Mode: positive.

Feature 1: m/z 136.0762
strong (>30%): 71.029 72.028 91.054 [C7H7+ (CH3NO lost)] 94.065 [C6H8N+ (C2H2O lost)] 96.044 [C5H6NO+ (C3H4 lost)] 110.060 [C6H8NO+ (C2H2 lost)] 136.076 [C8H10NO+ (precursor)]
medium (5-30%): 67.055 [C5H7+ (C3H3NO lost)] 81.034 [C5H5O+ (C3H5N lost)] 81.070 [C6H9+ (C2HNO lost)] 83.038 109.065 [C7H9O+ (HCN lost)] 109.076 120.045 [C7H6NO+ (CH4 lost)]
Assignment: Composition C8H10NO+; not identified further. Observed at 142 s.

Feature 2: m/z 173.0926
strong (>30%): 58.066 [C3H8N+] 102.055 [C4H8NO2+ (C3H5NO lost)] 145.098 [C6H13N2O2+ (CO lost)]
medium (5-30%): 56.050 [C3H6N+] 70.066 [C4H8N+] 72.081 [C4H10N+] 76.040 [C2H6NO2+ (C5H7NO lost)] 86.060 [C4H8NO+ (C3H5NO2 lost)] 86.097 [C5H12N+ (C2HNO3 lost)] 99.092 [C5H11N2+ (C2H2O3 lost)] 130.050 [C5H8NO3+ (C2H5N lost)] 146.101 150.015 173.093 [C7H13N2O3+ (precursor)]
Assignment: Tentative composition C7H13N2O3+. Likely class: Carboxylic acids and derivatives. Observed at 132 s.

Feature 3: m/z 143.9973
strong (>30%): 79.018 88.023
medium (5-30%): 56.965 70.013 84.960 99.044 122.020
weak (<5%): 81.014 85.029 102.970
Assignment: No confident match or formula. Observed at 94 s.

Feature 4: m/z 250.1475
strong (>30%): 69.070 [C5H9+] 111.117 [C8H15+]
medium (5-30%): 55.055 [C4H7+] 70.074 105.001 [C3H5O2S+] 129.128 [C8H17O+] 233.121 [C11H21O3S+ (NH3 lost)]
weak (<5%): 80.948 86.990 112.121
Assignment: Composition C11H24NO3S+; not identified further. Observed at 147 s.

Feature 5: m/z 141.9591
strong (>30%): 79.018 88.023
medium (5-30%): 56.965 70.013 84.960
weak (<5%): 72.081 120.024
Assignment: Not annotated. Observed at 62 s.

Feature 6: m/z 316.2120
strong (>30%): 102.092 [C5H12NO+] 316.212 [C16H30NO5+ (precursor)]
medium (5-30%): 81.070 [C6H9+] 123.117 [C9H15+]
weak (<5%): 62.061 [C2H8NO+] 84.081 103.095 115.039 [C5H7O3+] 124.121 128.107
Assignment: Ion C16H30NO5+, likely [M+H]+ of C16H29NO5; structure open. Observed at 100 s.
Structure candidates for C16H29NO5 [M+H]+, most likely first: COC(=O)CCC(=O)OCCN1C(C)(C)CC(O)CC1(C)C (11%); CC1(C)CC(OC(=O)CCCC(=O)O)CC(C)(C)N1CCO (in silico) (3%); COC(=O)CCC(=O)OC1CC(C)(C)N(CCO)C(C)(C)C1 (in silico) (3%); none of these (83%)

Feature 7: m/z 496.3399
strong (>30%): 104.107 [C5H14NO+] 184.074 [C5H15NO4P+]
medium (5-30%): 86.097 [C5H12N+] 185.077 496.340 [C24H51NO7P+ (precursor)]
weak (<5%): 105.111 478.328 [C24H49NO6P+ (H2O lost)]
Assignment: Fragments are those of a lysophosphatidylcholine. Mass fits LPC 16:0, C24H50NO7P, as [M+H]+. Observed at 150 s.

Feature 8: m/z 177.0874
strong (>30%): 102.055 [C4H8NO2+ (C2H5NO2 lost)]
medium (5-30%): 56.050 [C3H6N+] 119.050 128.951 146.962 177.087 [C6H13N2O4+ (precursor)]
weak (<5%): 55.935 58.066 103.059 113.964 131.082 [C5H11N2O2+ (CH2O2 lost)] 135.946 153.956 159.077
Assignment: Ion C6H13N2O4+, likely [M+H]+ of C6H12N2O4; structure open. Observed at 85 s.
Structure candidates for C6H12N2O4 [M+H]+, most likely first: Ethylenediaminediacetic acid, O=C(O)CNCCNCC(=O)O (45%); 2-amino-3-(carboxymethylamino)butanoic acid, CC(NCC(=O)O)C(N)C(=O)O (25%); 2-amino-4-(2-aminoacetyl)oxybutanoic acid, NCC(=O)OCCC(N)C(=O)O (6%); none of these (24%)

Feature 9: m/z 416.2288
strong (>30%): 123.117 [C9H15+] 202.108 [C9H16NO4+] 216.123 [C10H18NO4+] 416.229 [C20H34NO8+ (precursor)]
medium (5-30%): 81.070 [C6H9+] 84.081 [C5H10N+] 99.044 [C5H7O2+] 102.092 [C5H12NO+] 115.039 [C5H7O3+] 124.121 145.050 [C6H9O4+] 159.065 [C7H11O4+] 203.112 217.127
Assignment: Ion C20H34NO8+, likely [M+H]+ of C20H33NO8; structure open. Observed at 129 s.

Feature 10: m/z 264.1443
strong (>30%): 85.029 [C4H5O2+] 122.072
medium (5-30%): 60.081 [C3H10N+] 72.081 [C4H10N+] 98.976 105.034 [C7H5O+] 135.003 144.048 207.066
weak (<5%): 116.071 [C5H10NO2+] 120.081 [C8H10N+] 123.079 158.997 162.992
Assignment: acylcarnitine; CAR 4:0;O2; C11H21NO6; [M+H]+. Observed at 103 s.

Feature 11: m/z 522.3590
strong (>30%): 104.107 [C5H14NO+] 184.074 [C5H15NO4P+]
medium (5-30%): 86.097 [C5H12N+] 185.077
weak (<5%): 60.081 125.000 [C2H6O4P+] 177.087 504.346 522.357 [C26H53NO7P+ (precursor)]
Assignment: LPC 18:1, C26H52NO7P, [M+H]+; lysophosphatidylcholine by its class-specific fragments. Observed at 142 s.

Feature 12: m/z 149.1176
strong (>30%): 59.050 [C3H7O+ (C4H10O2 lost)] 73.065 [C4H9O+ (C3H8O2 lost)]
medium (5-30%): 56.050 57.034 [C3H5O+ (C4H12O2 lost)] 87.004 100.025 104.053 113.964 122.020 128.020
weak (<5%): 74.068 86.026 131.975 133.032
Assignment: Ion C7H17O3+, likely [M+H]+ of C7H16O3; structure open. Observed at 86 s.
Structure candidates for C7H16O3 [M+H]+, most likely first: 1-(1-methoxypropan-2-yloxy)propan-2-ol, COCC(C)OCC(C)O (13%); 2-(2-methoxypropoxy)propan-1-ol, COC(C)COC(C)CO (5%); none of these (82%)

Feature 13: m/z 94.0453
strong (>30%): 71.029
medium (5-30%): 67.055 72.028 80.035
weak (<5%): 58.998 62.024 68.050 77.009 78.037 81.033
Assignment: No annotation. Observed at 104 s.

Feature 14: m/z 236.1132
strong (>30%): 159.065 [C7H11O4+ (C2H7NO2 lost)]
medium (5-30%): 56.050 57.034 [C3H5O+] 102.055 132.066 160.061 [C6H10NO4+ (C3H8O2 lost)] 160.069 172.953
weak (<5%): 90.977 117.055 [C5H9O3+] 172.944 172.978 189.088 190.954
Assignment: Composition C9H18NO6+; not identified further. Observed at 78 s.

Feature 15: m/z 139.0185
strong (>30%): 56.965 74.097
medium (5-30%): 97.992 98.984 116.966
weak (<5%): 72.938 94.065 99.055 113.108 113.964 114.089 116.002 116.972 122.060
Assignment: No annotation. Observed at 153 s.

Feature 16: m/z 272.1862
strong (>30%): 58.066 [C3H8N+] 272.186 [C14H26NO4+ (precursor)]
medium (5-30%): 81.070 [C6H9+] 84.081 [C5H10N+] 115.039 [C5H7O3+] 123.117 [C9H15+] 140.144 [C9H18N+] 232.928
weak (<5%): 59.069 84.960 95.086 124.121 133.050 250.939
Assignment: Ion C14H26NO4+, likely [M+H]+ of C14H25NO4; structure open. Observed at 109 s.
Structure candidates for C14H25NO4 [M+H]+, most likely first: COC(=O)CCC(=O)OC1CC(C)(C)NC(C)(C)C1 (25%); CC1(C)CC(OC(=O)CCCC(=O)O)CC(C)(C)N1 (23%); CC(CC(=O)OC1CC(C)(C)NC(C)(C)C1)C(=O)O (4%); none of these (48%)

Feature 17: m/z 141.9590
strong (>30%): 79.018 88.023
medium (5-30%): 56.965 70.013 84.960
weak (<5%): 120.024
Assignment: Unknown. Observed at 83 s.

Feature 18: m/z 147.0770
strong (>30%): 58.066 [C3H8N+ (C2H3NO3 lost)] 72.081 [C4H10N+ (CHNO3 lost)] 84.045 [C4H6NO+ (CH5NO2 lost)] 84.081 130.050 [C5H8NO3+ (NH3 lost)]
medium (5-30%): 72.045 [C3H6NO+ (C2H5NO2 lost)] 74.060 [C3H8NO+ (C2H3NO2 lost)] 83.013 [C4H3O2+ (CH8N2O lost)] 102.055 [C4H8NO2+ (CH3NO lost)] 116.071 123.965 124.015 129.103 130.087
Assignment: Ion C5H11N2O3+, likely [M+H]+ of C5H10N2O3; structure open. Observed at 125 s.
Structure candidates for C5H10N2O3 [M+H]+, most likely first: Glutamine, NC(=O)CCC(N)C(=O)O (17%); none of these (83%)

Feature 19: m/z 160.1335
strong (>30%): 114.128 [C7H16N+ (CH2O2 lost)]
medium (5-30%): 72.045 [C3H6NO+ (C5H12O lost)] 72.081 [C4H10N+ (C4H8O2 lost)] 84.960 113.964 115.131 116.071 [C5H10NO2+ (C3H8 lost)] 118.065
weak (<5%): 55.055 72.937 86.060 97.101 102.970 131.975
Assignment: Composition C8H18NO2+; not identified further. Likely class: Carboxylic acids and derivatives. Observed at 104 s.

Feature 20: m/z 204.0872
strong (>30%): 60.045 [C2H6NO+] 85.029 [C4H5O2+] 130.050 [C5H8NO3+ (C3H6O2 lost)] 146.061 188.071
medium (5-30%): 84.045 [C4H6NO+] 102.055 [C4H8NO2+] 114.055 [C5H8NO2+ (C3H6O3 lost)] 116.071 [C5H10NO2+ (C3H4O3 lost)] 126.056 [C6H8NO2+ (C2H6O3 lost)] 139.983 144.082 145.050 [C6H9O4+ (C2H5NO lost)] 204.087 [C8H14NO5+ (precursor)]
Assignment: Composition C8H14NO5+; not identified further. Observed at 123 s.
Structure candidates for C8H15NO6 [M+H-H2O]+, most likely first: N-Acetyl-glucopyranosylamine, CC(=O)NC1OC(CO)C(O)C(O)C1O (11%); none of these (89%)

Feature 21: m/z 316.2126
strong (>30%): 81.070 [C6H9+] 99.081 [C6H11O+] 316.212 [C16H30NO5+ (precursor)]
medium (5-30%): 60.081 [C3H10N+] 102.092 [C5H12NO+] 257.139 [C13H21O5+ (C3H9N lost)] 289.062
weak (<5%): 80.948 85.029 100.084 123.117 159.066 159.092 173.118
Assignment: Composition C16H30NO5+; not identified further. Observed at 141 s.

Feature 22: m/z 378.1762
strong (>30%): 107.086 [C8H11+] 121.102 [C9H13+] 125.097 [C8H13O+] 141.019 [C6H5O4+] 149.096 [C10H13O+] 167.107 [C10H15O2+]
medium (5-30%): 93.070 [C7H9+] 109.065 [C7H9O+] 109.102 [C8H13+] 131.086 [C10H11+] 139.112 [C9H15O+] 185.118 [C10H17O3+] 267.046 311.034
Assignment: Ion C16H28NO9+, likely [M+NH4]+ of C16H24O9; structure open. Observed at 111 s.

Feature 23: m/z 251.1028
strong (>30%): 80.948 88.039 [C3H6NO2+] 94.065 [C6H8N+ (piece *c1ccccc1N)] 146.061 [C9H8NO+] 158.045 [C6H8NO4+ (piece *C(=O)CC(NC(C)=O)C(=O)O)] 174.055 [C10H8NO2+ (C2H7NO2 lost)]
medium (5-30%): 60.045 [C2H6NO+] 70.029 [C3H4NO+] 120.045 [C7H6NO+ (piece *C(=O)c1ccccc1N)] 130.051 [C5H8NO3+ (piece *CC(NC(C)=O)C(=O)O)] 150.055 [C8H8NO2+] 175.059 192.066 [C10H10NO3+ (piece *C(CC(=O)c1ccccc1N)C(=O)O)] 204.139
Assignment: C12H14N2O4, [M+H]+, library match (level 2). SMILES CC(=O)NC(CC(=O)c1ccccc1N)C(=O)O. Observed at 125 s.

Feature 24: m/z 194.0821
strong (>30%): 76.040 [C2H6NO2+] 91.054 [C7H7+ benzyl/tropylium] 113.964 135.045 [C8H7O2+ (C2H5NO lost)]
medium (5-30%): 58.066 [C3H8N+] 72.937 92.058 131.975
weak (<5%): 71.952 107.049 111.969 136.048 154.991 172.978
Assignment: [M+H]+ of C10H11NO3: Phenylacetylglycine, O=C(O)CNC(=O)Cc1ccccc1. Observed at 107 s.
Structure candidates for C10H11NO3 [M+H]+, most likely first: Phenylacetylglycine, O=C(O)CNC(=O)Cc1ccccc1 (95%); none of these (5%)

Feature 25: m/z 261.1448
strong (>30%): 84.045 [C4H6NO+] 86.097 [C5H12N+] 132.102 [C6H14NO2+]
medium (5-30%): 87.100 90.977 130.050 [C5H8NO3+] 198.113 [C10H16NO3+ (CH5NO2 lost)] 244.118 [C11H18NO5+ (NH3 lost)] 261.145 [C11H21N2O5+ (precursor)]
weak (<5%): 86.060 [C4H8NO+] 133.106 142.050 [C6H8NO3+] 152.107 [C9H14NO+]
Assignment: [M+H]+, C11H20N2O5, CC(C)CC(NC(=O)CCC(N)C(=O)O)C(=O)O, gamma-Glutamylleucine [level 2] No standard was run, so an isomer is possible. Observed at 70 s.

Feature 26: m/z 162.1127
strong (>30%): 72.081 [C4H10N+ (C3H6O3 lost)] 84.960 116.071 [C5H10NO2+ (C2H6O lost)] 139.983 162.113 [C7H16NO3+ (precursor)]
medium (5-30%): 60.081 [C3H10N+] 72.045 [C3H6NO+ (C4H10O2 lost)] 73.084 85.029 [C4H5O2+ (C3H11NO lost)] 100.025 102.970 103.039 [C4H7O3+ (C3H9N lost)] 116.966 140.030
Assignment: Composition C7H16NO3+; not identified further. Observed at 119 s.

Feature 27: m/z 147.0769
strong (>30%): 58.066 [C3H8N+ (C2H3NO3 lost)] 72.081 [C4H10N+ (CHNO3 lost)] 84.081
medium (5-30%): 72.045 [C3H6NO+ (C2H5NO2 lost)] 83.013 [C4H3O2+ (CH8N2O lost)] 84.045 [C4H6NO+ (CH5NO2 lost)] 92.018 102.055 [C4H8NO2+ (CH3NO lost)] 116.071 118.065 123.965 129.103 130.050 [C5H8NO3+ (NH3 lost)] 130.087
Assignment: Ion C5H11N2O3+, likely [M+H]+ of C5H10N2O3; structure open. Observed at 147 s.

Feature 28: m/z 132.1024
strong (>30%): 86.097 [C5H12N+ (CH2O2 lost)]
medium (5-30%): 56.965 72.937 77.013 79.018 86.060 [C4H8NO+ (C2H6O lost)] 87.100 88.004 88.023 89.002 97.010 98.007 113.964 115.964
Assignment: Ion C6H14NO2+, likely [M+H]+ of C6H13NO2; structure open. Observed at 84 s.
Structure candidates for C6H13NO2 [M+H]+, most likely first: Leucine, CC(C)CC(N)C(=O)O (13%); Isoleucine, CCC(C)C(N)C(=O)O (6%); Norleucine, CCCCC(N)C(=O)O (4%); none of these (77%)

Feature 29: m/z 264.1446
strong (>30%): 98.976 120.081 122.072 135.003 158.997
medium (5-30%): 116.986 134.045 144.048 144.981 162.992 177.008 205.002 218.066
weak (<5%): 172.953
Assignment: No annotation. Observed at 89 s.

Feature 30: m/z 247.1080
strong (>30%): 130.066 [C9H8N+ indolylmethyl (quinolinium)] 159.092 [C10H11N2+ tryptophan immonium] 188.071 [C11H10NO2+ (piece *C(Cc1c[nH]c2ccccc12)C(=O)O)] 201.103 [C12H13N2O+ (CH2O2 lost)]
medium (5-30%): 132.081 [C9H10N+ (piece *Cc1c[nH]c2ccccc12)] 146.061 [C9H8NO+] 160.095 170.060 [C11H8NO+ (C2H7NO2 lost)] 187.087 [C11H11N2O+ (C2H4O2 lost)] 189.075 202.107 205.098 [C11H13N2O2+ (C2H2O lost)] 229.097 [C13H13N2O2+ (H2O lost)]
weak (<5%): 184.076 [C12H10NO+ (CH5NO2 lost)]
Assignment: [M+H]+, C13H14N2O3, CC(=O)NC(Cc1c[nH]c2ccccc12)C(=O)O, N-Acetyltryptophan [level 2]. Observed at 148 s.

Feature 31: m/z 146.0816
strong (>30%): 58.066 [C3H8N+ (C3H4O3 lost)] 72.081 [C4H10N+ (C2H2O3 lost)] 84.045 [C4H6NO+ (C2H6O2 lost)] 84.081 [C5H10N+ (CH2O3 lost)] 99.044 [C5H7O2+ (CH5NO lost)] 130.050 [C5H8NO3+ (CH4 lost)]
medium (5-30%): 71.050 [C4H7O+ (C2H5NO2 lost)] 81.015 100.076 [C5H10NO+ (CH2O2 lost)] 102.055 [C4H8NO2+ (C2H4O lost)] 116.071 [C5H10NO2+ (CH2O lost)] 118.066 122.020 130.087
Assignment: Ion C6H12NO3+, likely [M+H]+ of C6H11NO3; structure open. Observed at 127 s.

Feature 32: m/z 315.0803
strong (>30%): 315.080 [C10H16N2NaO8+ (precursor)]
medium (5-30%): 182.043 [C6H9NNaO4+] 257.075 [C8H14N2NaO6+ (C2H2O2 lost)]
weak (<5%): 72.081 [C4H10N+] 138.053 [C5H9NNaO2+] 154.011 [C4H5NNaO4+] 156.027 [C4H7NNaO4+] 183.046 239.064 [C8H12N2NaO5+ (C2H4O3 lost)] 249.061
Assignment: Neutral formula C10H16N2O8 ([M+Na]+); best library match EDTA, SMILES O=C(O)CN(CCN(CC(=O)O)CC(=O)O)CC(=O)O. Observed at 54 s.

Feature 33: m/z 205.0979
strong (>30%): 146.061 [C9H8NO+ (C2H5NO lost)] 188.071 [C11H10NO2+ (NH3 lost)]
medium (5-30%): 118.065 [C8H8N+ (C3H5NO2 lost)] 130.050 144.081 [C10H10N+ (CH3NO2 lost)] 147.064 159.092 [C10H11N2+ (CH2O2 lost)] 175.032 189.075
weak (<5%): 85.029 116.053 132.081 [C9H10N+ (C2H3NO2 lost)] 163.940 170.060 [C11H8NO+ (H2O + NH3 lost)]
Assignment: Tryptophan, C11H12N2O2, [M+H]+, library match (level 2). SMILES NC(Cc1c[nH]c2ccccc12)C(=O)O The spectrum does not separate it from O=C(O)CNCc1c[nH]c2ccccc12. Observed at 91 s.

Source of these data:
Source: Mus musculus
Acquired on: Q Exactive
Study design: Mice were raised for 10 weeks under normal oxygen or intermittent hypoxia. Blood plasma was profiled by untargeted LC-MS to look for metabolic differences.
Preparation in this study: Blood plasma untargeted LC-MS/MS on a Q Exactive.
Material: blood plasma
Time: 10 weeks
Data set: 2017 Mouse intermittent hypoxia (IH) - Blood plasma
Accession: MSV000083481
